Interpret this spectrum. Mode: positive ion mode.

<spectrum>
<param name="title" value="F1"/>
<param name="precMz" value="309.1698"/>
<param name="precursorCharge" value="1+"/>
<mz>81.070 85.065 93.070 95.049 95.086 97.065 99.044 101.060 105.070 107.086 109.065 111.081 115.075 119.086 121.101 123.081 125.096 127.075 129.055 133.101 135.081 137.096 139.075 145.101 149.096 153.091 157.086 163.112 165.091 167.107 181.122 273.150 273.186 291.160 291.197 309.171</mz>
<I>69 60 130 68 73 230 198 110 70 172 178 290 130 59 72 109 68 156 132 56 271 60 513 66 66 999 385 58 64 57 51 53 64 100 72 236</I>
<label>"C6H9+" "C5H9O+" "C7H9+" "C6H7O+" "C7H11+" "C6H9O+" "C5H7O2+" "C5H9O2+" "C8H9+" "C8H11+" "C7H9O+" "C7H11O+" "C6H11O2+" "C9H11+" "" "" "C8H13O+" "C7H11O2+" "C6H9O3+" "" "" "C9H13O+" "C8H11O2+" "C11H13+" "" "C9H13O2+" "C8H13O3+" "C11H15O+" "C10H13O2+" "C10H15O2+" "C11H17O2+" "" "" "" "" "C17H25O5+ (precursor)"</label>
</spectrum>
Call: The ion is C17H25O5+. (p = 0.98). RT 7.2 min.

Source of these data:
Source given for the study: environmental samples
Instrument: Q Exactive
Study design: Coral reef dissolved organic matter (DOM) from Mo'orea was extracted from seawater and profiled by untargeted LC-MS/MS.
Setting: coral reef, Mo'orea
Material: seawater DOM (PPL extract)
Method: Q Exactive LC-MS/MS, PPL extract
Dataset: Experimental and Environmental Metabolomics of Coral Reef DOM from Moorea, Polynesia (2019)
